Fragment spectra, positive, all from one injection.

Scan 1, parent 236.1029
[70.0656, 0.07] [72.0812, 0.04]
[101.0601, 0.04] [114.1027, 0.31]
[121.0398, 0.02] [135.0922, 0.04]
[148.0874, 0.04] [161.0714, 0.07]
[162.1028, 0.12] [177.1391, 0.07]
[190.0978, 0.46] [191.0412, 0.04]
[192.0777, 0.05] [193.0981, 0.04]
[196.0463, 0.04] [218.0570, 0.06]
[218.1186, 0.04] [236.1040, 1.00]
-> Ion C11H14N3O3+, likely [M+H]+ of C11H13N3O3; structure open. Elutes at 28 s.

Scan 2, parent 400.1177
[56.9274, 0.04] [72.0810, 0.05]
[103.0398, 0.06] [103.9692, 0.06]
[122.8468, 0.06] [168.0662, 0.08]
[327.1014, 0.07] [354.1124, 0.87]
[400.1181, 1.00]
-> Best formula C24H17NO5 as [M+H]+; not identified further. Elutes at 188 s.

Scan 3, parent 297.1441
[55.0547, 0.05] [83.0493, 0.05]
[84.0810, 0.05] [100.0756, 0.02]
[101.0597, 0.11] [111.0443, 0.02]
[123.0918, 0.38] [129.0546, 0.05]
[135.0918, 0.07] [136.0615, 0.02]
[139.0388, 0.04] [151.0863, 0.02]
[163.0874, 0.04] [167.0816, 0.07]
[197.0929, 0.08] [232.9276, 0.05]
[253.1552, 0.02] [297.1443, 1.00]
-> Ion C14H21N2O5+; neutral C14H20N2O5, RDBE 6; structure open. Elutes at 27 s.

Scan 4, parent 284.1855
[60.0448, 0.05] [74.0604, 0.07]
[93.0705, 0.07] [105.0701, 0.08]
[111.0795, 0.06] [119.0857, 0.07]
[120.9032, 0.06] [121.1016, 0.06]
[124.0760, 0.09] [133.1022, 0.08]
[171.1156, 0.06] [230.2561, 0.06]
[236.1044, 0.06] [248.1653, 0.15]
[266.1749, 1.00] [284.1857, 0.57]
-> Composition C15H26NO4+; not identified further. Elutes at 163 s.

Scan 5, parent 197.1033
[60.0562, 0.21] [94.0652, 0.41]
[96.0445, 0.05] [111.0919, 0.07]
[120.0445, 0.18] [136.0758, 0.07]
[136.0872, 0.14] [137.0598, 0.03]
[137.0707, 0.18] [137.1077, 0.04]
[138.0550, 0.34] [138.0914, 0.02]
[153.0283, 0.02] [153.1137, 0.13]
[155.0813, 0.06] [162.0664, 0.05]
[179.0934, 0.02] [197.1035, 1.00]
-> Tentative composition C8H13N4O2+. Elutes at 33 s.

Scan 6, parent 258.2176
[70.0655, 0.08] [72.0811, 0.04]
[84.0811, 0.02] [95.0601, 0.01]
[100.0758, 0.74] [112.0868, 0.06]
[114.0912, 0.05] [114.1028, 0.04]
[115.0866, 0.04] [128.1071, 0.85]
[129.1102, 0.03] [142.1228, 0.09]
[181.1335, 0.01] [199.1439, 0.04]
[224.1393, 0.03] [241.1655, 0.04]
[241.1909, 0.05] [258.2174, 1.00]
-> Ion C13H28N3O2+, likely [M+H]+ of C13H27N3O2; structure open. Elutes at 31 s.
Candidates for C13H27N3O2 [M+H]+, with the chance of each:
CCCC(=O)NCCCCNCCCNC(C)=O (in silico) (0.12)
CCCC(=O)NCCCNCCCCNC(C)=O (in silico) (0.07)
not listed (0.81)

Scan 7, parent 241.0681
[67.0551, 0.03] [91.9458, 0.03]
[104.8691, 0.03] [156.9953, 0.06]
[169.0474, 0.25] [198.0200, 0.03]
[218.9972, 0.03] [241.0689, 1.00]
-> Ion C9H14NaO6+, likely [M+Na]+ of C9H14O6; structure open. Elutes at 152 s.

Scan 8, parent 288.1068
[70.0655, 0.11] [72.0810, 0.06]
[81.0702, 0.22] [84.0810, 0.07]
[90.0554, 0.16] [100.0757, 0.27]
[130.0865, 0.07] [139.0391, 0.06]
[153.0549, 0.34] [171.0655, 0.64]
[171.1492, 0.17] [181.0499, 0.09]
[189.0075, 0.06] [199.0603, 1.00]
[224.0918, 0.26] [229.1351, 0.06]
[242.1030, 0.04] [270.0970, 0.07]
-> Ion C12H18NO7+, likely [M+H]+ of C12H17NO7; structure open. Class: Carboxylic acids and derivatives. Elutes at 27 s.

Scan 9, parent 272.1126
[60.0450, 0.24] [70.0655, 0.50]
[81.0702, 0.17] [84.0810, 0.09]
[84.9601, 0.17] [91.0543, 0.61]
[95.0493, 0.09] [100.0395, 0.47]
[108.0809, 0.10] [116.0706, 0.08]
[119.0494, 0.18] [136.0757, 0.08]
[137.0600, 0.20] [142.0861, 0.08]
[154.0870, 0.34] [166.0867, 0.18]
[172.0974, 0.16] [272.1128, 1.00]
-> Tentative composition C12H18NO6+. This ion alone may not settle the call. Elutes at 29 s.

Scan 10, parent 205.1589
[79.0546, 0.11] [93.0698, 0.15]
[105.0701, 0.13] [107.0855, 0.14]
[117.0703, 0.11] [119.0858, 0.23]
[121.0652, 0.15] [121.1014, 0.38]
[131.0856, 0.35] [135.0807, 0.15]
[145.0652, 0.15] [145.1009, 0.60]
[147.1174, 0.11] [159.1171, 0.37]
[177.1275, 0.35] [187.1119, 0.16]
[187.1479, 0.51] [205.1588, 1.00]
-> Composition C14H21O+; not identified further. Elutes at 209 s.

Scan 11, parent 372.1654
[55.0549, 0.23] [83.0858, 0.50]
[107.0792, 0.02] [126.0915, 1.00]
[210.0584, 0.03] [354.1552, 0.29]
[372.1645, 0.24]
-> Precursor ion composition C17H26NO8+; no structure assigned. Elutes at 178 s.

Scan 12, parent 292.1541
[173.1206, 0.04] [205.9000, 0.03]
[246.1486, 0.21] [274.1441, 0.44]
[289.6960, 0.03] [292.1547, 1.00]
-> Ion C16H22NO4+, likely [M+H]+ of C16H21NO4; structure open. Elutes at 125 s.
Candidates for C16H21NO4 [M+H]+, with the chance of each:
O=C1CC2CC3C(=O)C4(O)N5CCCC13C4(C2)C(O)CC5 (0.21)
O=C1C=C2C(O)(CCCN3CCC4=CCC(O)CC423)CO1 (0.04)
not listed (0.75)

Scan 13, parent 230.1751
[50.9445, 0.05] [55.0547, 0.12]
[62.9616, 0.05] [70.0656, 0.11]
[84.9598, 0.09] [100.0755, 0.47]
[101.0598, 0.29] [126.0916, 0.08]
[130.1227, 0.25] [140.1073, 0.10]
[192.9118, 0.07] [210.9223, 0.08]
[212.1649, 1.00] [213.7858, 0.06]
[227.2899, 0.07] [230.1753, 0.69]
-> Composition C12H24NO3+; not identified further. Elutes at 153 s.

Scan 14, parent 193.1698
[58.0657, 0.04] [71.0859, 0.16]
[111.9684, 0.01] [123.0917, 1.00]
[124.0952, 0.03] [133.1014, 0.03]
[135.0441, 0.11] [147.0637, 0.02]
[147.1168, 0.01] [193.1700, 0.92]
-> Tentative composition C12H21N2+. Elutes at 137 s.

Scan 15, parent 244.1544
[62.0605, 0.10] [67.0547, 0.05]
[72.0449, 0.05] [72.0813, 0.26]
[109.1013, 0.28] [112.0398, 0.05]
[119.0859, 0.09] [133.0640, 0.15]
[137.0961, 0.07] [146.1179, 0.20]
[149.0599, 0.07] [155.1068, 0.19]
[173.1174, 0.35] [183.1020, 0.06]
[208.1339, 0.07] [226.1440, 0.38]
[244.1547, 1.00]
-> Composition C12H22NO4+; not identified further. Elutes at 161 s.

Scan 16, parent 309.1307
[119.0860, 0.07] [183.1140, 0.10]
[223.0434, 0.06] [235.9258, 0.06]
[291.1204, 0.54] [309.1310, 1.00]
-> Composition C14H22NaO6+; not identified further. Elutes at 164 s.

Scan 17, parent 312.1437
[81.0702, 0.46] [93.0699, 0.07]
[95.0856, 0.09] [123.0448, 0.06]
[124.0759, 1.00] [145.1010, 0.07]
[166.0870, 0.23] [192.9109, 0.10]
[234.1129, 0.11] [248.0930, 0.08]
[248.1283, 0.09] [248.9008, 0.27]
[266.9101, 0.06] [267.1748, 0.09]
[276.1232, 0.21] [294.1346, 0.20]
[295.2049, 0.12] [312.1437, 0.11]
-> Tentative composition C15H22NO6+. Elutes at 191 s.

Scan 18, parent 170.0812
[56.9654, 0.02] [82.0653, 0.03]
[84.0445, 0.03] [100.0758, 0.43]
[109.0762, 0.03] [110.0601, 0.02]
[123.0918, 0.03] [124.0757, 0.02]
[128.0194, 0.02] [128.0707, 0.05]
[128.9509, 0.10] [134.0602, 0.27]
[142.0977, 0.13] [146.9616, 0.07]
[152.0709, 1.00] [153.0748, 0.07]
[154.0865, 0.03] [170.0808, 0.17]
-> Composition C8H12NO3+; not identified further. Elutes at 20 s.

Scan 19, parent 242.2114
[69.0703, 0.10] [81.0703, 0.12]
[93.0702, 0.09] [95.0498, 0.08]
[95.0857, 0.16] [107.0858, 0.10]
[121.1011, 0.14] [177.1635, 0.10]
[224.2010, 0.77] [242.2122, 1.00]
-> Composition C14H28NO2+; not identified further. Elutes at 212 s.

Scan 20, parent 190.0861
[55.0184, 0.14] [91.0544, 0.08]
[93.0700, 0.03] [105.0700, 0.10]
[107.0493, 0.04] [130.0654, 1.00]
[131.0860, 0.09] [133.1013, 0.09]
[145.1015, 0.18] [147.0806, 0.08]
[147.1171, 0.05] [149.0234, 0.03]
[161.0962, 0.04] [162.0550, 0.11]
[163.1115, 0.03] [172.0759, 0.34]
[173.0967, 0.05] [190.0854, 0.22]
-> Composition C11H12NO2+; not identified further. Elutes at 226 s.

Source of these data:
Source: Rattus norvegicus
Mass spectrometer: Q Exactive
Preparation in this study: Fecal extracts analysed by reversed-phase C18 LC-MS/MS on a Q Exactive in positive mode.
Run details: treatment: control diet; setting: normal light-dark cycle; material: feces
Title: ONR Primary - Rat - fecal
